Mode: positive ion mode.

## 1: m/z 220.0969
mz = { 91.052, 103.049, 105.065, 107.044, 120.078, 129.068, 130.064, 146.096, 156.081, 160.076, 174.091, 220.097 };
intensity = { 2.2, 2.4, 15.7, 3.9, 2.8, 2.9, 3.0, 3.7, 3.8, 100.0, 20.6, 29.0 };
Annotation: Composition C12H14NO3+; not identified further. Likely class: Indoles and derivatives. RT = 576 s.
Annotated peaks: 220.097 precursor; 174.091 C11H12NO+ (CH2O2 lost); 160.076 C10H10NO+ (C2H4O2 lost)

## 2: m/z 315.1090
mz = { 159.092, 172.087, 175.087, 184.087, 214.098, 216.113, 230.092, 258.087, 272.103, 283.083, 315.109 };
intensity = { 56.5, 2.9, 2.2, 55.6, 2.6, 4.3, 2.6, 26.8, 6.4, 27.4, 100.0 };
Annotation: Ion C15H15N4O4+, likely [M+H]+ of C15H14N4O4; structure open. Likely class: Pteridines and derivatives. RT = 601 s.
Annotated peaks: 315.109 precursor; 172.087 C10H10N3+; 159.092 C10H11N2+

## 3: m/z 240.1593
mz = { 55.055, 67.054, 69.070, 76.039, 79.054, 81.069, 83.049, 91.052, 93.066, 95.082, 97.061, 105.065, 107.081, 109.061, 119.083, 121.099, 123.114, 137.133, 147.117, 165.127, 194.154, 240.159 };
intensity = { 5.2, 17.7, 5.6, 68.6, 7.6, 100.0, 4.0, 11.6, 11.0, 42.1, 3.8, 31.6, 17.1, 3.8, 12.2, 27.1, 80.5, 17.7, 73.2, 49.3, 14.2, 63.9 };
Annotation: Composition C13H22NO3+; not identified further. RT = 606 s.
Annotated peaks: 240.159 precursor; 194.154 C12H20NO+ (CH2O2 lost); 165.127 C11H17O+ (C2H5NO2 lost); 147.117 C11H15+ (C2H7NO3 lost); 137.133 C10H17+; 83.049 C5H7O+; 81.069 C6H9+; 79.054 C6H7+; 76.039 C2H6NO2+; 69.070 C5H9+; 67.054 C5H7+; 55.055 C4H7+

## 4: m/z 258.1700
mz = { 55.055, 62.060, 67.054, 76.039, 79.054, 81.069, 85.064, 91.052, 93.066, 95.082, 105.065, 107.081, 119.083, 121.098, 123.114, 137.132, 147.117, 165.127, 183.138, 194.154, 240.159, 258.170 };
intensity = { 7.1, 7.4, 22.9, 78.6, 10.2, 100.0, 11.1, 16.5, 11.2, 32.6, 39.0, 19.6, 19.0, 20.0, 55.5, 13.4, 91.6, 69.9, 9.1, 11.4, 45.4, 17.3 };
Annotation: Composition C13H24NO4+; not identified further. Likely class: Carboxylic acids and derivatives. RT = 606 s.
Annotated peaks: 258.170 precursor; 194.154 C12H20NO+ (CH2O2 + H2O lost); 183.138 C11H19O2+ (C2H5NO2 lost); 165.127 C11H17O+ (C2H7NO3 lost); 147.117 C11H15+; 137.132 C10H17+; 85.064 C5H9O+; 81.069 C6H9+; 79.054 C6H7+; 76.039 C2H6NO2+; 67.054 C5H7+; 62.060 C2H8NO+; 55.055 C4H7+

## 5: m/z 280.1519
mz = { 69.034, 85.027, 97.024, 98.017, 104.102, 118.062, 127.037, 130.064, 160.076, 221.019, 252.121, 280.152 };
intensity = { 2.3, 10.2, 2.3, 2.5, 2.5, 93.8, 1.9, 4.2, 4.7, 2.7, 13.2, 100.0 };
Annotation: Composition C13H23NNaO4+; not identified further. Another ion of the same compound would help confirm this. RT = 611 s.
Annotated peaks: 280.152 precursor; 160.076 C10H10NO+; 130.064 C9H8N+; 118.062 C6H9NNa+; 85.027 C4H5O2+

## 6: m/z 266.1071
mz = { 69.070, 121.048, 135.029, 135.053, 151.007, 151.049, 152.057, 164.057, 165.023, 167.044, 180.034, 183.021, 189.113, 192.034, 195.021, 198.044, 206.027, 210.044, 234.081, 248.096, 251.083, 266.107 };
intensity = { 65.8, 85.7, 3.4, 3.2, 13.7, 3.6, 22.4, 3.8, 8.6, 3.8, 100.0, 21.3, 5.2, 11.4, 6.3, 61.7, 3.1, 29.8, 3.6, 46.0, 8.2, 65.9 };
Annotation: Ion C11H16N5OS+, likely [M+H]+ of C11H15N5OS; structure open. Likely class: Imidazopyrimidines. RT = 622 s.
Possible structures for C11H15N5OS [M+H]+ (probability): CC(C)=CCNc1nc(S(C)=O)nc2nc[nH]c12 (in silico) 21%; other 79%
Annotated peaks: 266.107 precursor; 210.044 C7H8N5OS+ (C4H8 lost); 198.044 C6H8N5OS+ (C5H8 lost); 192.034 C7H6N5S+ (C4H10O lost); 189.113 C10H13N4+ (CH3NOS lost); 183.021 C5H5N5OS+•; 180.034 C6H6N5S+ (C5H10O lost); 165.023 C6H5N4S+; 152.057 C5H6N5O+; 151.007 C5H3N4S+; 69.070 C5H9+

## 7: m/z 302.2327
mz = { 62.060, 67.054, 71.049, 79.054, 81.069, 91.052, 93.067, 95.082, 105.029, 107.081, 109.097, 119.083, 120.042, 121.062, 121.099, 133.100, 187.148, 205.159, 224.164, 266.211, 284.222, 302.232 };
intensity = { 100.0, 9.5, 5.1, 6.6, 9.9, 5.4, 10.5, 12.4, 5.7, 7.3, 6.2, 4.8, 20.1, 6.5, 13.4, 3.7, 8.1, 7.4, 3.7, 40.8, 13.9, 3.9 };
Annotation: Ion C16H32NO4+, likely [M+H]+ of C16H31NO4; structure open. RT = 628 s.
Annotated peaks: 302.232 precursor; 205.159 C14H21O+ (C2H11NO3 lost); 187.148 C14H19+; 81.069 C6H9+; 79.054 C6H7+; 71.049 C4H7O+; 67.054 C5H7+; 62.060 C2H8NO+

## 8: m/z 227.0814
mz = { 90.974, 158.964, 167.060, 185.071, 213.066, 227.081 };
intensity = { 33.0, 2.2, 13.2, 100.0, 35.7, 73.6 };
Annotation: Ion C13H11N2O2+, likely [M+H]+ of C13H10N2O2; structure open. RT = 629 s.
Possible structures for C13H10N2O2 [M+H]+ (probability): methyl 9H-pyrido[3,4-b]indole-3-carboxylate, COC(=O)c1cc2c(cn1)[nH]c1ccccc12 43%; COC(=O)c1nccc2c1[nH]c1ccccc12 29%; other 28%
Annotated peaks: 227.081 precursor; 213.066 C12H9N2O2+ (CH2 lost); 185.071 C11H9N2O+ (C2H2O lost); 167.060 C11H7N2+ (C2H4O2 lost)

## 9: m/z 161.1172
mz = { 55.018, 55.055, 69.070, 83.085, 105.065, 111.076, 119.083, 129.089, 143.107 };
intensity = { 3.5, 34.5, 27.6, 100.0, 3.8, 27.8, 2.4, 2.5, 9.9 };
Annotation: Ion C8H17O3+, likely [M+H]+ of C8H16O3; structure open. RT = 634 s.
Annotated peaks: 143.107 C8H15O2+ (H2O lost); 83.085 C6H11+ (C2H6O3 lost); 69.070 C5H9+ (C3H8O3 lost); 55.055 C4H7+

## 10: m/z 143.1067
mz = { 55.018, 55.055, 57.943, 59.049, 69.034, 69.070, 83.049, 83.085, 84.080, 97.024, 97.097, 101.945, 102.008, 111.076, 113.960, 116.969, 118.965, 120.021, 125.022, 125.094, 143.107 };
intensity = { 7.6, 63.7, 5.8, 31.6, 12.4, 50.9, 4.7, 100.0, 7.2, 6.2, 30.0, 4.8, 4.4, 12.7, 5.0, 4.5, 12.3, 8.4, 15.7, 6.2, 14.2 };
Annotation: Composition C8H15O2+; not identified further. RT = 638 s.
Annotated peaks: 143.107 precursor; 83.085 C6H11+ (C2H4O2 lost); 83.049 C5H7O+ (C3H8O lost); 69.070 C5H9+ (C3H6O2 lost); 69.034 C4H5O+ (C4H10O lost); 59.049 C3H7O+ (C5H8O lost); 55.055 C4H7+ (C4H8O2 lost); 55.018 C3H3O+ (C5H12O lost)

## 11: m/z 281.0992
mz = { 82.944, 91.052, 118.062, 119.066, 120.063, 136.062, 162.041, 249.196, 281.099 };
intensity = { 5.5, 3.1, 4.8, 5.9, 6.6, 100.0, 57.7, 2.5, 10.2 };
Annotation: Ion C10H13N6O4+, likely [M+H]+ of C10H12N6O4; structure open. RT = 646 s.
Possible structures for C10H12N6O4 [M+H]+ (probability): 3-hydroxy-2-(7H-purin-6-ylcarbamoylamino)butanoic acid, CC(O)C(NC(=O)Nc1ncnc2nc[nH]c12)C(=O)O 38%; other 62%
Annotated peaks: 281.099 precursor; 162.041 C6H4N5O+; 136.062 C5H6N5+

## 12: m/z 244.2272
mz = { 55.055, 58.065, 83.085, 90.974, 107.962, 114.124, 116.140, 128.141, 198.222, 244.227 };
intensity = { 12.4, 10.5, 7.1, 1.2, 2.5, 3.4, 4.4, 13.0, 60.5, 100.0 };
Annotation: Ion C14H30NO2+, likely [M+H]+ of C14H29NO2; structure open. Likely class: Carboxylic acids and derivatives. RT = 646 s.
Annotated peaks: 244.227 precursor; 198.222 C13H28N+ (CH2O2 lost); 83.085 C6H11+; 58.065 C3H8N+; 55.055 C4H7+

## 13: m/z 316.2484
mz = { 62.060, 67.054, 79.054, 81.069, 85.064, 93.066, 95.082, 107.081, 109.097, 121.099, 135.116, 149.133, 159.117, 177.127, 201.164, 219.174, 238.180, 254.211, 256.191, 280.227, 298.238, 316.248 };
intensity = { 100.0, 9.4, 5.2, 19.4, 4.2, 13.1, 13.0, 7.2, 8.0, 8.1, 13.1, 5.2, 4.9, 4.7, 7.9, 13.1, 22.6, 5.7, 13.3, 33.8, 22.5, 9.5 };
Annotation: Composition C17H34NO4+; not identified further. Likely class: Organonitrogen compounds. RT = 649 s.
Annotated peaks: 316.248 precursor; 219.174 C15H23O+ (C2H11NO3 lost); 201.164 C15H21+; 159.117 C12H15+; 149.133 C11H17+; 135.116 C10H15+; 85.064 C5H9O+; 81.069 C6H9+; 79.054 C6H7+; 67.054 C5H7+; 62.060 C2H8NO+

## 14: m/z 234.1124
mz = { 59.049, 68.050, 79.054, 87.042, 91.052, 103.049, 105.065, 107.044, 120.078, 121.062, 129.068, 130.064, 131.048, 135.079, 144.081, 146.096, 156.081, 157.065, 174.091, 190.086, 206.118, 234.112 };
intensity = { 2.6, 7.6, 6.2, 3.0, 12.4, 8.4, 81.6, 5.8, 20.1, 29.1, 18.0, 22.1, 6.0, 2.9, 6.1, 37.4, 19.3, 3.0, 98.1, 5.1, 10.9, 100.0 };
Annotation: Composition C13H16NO3+; not identified further. RT = 656 s.
Annotated peaks: 234.112 precursor; 206.118 C12H16NO2+ (CO lost); 190.086 C11H12NO2+ (C2H4O lost); 174.091 C11H12NO+ (C2H4O2 lost); 156.081 C11H10N+ (C2H6O3 lost); 146.096 C10H12N+ (C3H4O3 lost); 144.081 C10H10N+ (C3H6O3 lost); 131.048 C9H7O+; 130.064 C9H8N+; 79.054 C6H7+; 68.050 C4H6N+

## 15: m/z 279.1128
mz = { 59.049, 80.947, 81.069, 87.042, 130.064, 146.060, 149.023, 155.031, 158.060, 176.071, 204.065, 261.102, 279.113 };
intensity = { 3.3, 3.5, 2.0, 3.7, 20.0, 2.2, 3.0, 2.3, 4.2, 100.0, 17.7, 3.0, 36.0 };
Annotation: Ion C17H15N2O2+, likely [M+H]+ of C17H14N2O2; structure open. RT = 668 s.
Annotated peaks: 279.113 precursor; 176.071 C10H10NO2+; 158.060 C10H8NO+; 130.064 C9H8N+

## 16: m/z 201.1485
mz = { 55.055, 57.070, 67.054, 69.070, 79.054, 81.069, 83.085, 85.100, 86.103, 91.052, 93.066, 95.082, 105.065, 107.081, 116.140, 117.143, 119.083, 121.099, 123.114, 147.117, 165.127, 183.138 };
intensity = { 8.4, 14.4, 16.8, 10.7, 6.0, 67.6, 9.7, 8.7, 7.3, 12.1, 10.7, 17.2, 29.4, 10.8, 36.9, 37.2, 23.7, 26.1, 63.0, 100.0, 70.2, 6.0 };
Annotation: Composition C11H21O3+; not identified further. Another ion of the same compound would help confirm this. RT = 676 s.
Annotated peaks: 183.138 C11H19O2+ (H2O lost); 165.127 C11H17O+ (2 H2O lost); 147.117 C11H15+ (3 H2O lost); 85.100 C6H13+; 83.085 C6H11+; 81.069 C6H9+; 79.054 C6H7+; 69.070 C5H9+; 67.054 C5H7+; 57.070 C4H9+; 55.055 C4H7+

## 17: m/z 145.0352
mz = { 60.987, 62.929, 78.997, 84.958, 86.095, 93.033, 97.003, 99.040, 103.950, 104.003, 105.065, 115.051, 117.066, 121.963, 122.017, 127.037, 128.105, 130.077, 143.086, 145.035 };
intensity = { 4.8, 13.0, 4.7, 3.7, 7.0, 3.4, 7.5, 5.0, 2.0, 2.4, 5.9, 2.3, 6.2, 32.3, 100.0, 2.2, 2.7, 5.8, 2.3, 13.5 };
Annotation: Unknown. RT = 690 s

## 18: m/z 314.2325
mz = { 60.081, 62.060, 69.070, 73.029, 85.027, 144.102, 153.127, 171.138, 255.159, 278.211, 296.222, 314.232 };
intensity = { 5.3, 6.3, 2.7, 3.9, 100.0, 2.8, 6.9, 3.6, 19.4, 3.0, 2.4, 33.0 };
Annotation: CAR 10:1, C17H31NO4, [M+H]+; acylcarnitine by its class-specific fragments. RT = 696 s.
Annotated peaks: 314.232 precursor; 153.127 C10H17O+; 85.027 C4H5O2+; 62.060 C2H8NO+; 60.081 C3H10N+

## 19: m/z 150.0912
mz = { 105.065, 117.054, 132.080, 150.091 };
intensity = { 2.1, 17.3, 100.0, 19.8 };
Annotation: Ion C9H12NO+, likely [M+H]+ of C9H11NO; structure open. RT = 707 s.
Possible structures for C9H11NO [M+H]+ (probability): Cathinone, CC(N)C(=O)c1ccccc1 37%; 2-amino-1-(4-methylphenyl)ethanone, Cc1ccc(C(=O)CN)cc1 5%; 2-(methylamino)-1-phenylethanone, CNCC(=O)c1ccccc1 4%; other 54%
Annotated peaks: 150.091 precursor; 132.080 C9H10N+ (H2O lost)

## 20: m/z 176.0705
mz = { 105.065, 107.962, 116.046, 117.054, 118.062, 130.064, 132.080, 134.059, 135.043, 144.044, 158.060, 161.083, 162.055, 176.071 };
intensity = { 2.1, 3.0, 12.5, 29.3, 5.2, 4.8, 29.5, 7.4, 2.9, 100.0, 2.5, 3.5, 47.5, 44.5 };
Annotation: Ion C10H10NO2+, likely [M+H]+ of C10H9NO2; structure open. Likely class: Indoles and derivatives. RT = 717 s.
Annotated peaks: 176.071 precursor; 162.055 C9H8NO2+ (CH2 lost); 144.044 C9H6NO+ (CH4O lost); 134.059 C8H8NO+ (C2H2O lost); 132.080 C9H10N+ (CO2 lost); 130.064 C9H8N+ (CH2O2 lost)

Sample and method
Organism or sample type: Caenorhabditis elegans
Instrument: Q Exactive HF
Method: positive ion mode
Material: worm body (endo-metabolome)
Genotype: cest-33 mutant
Data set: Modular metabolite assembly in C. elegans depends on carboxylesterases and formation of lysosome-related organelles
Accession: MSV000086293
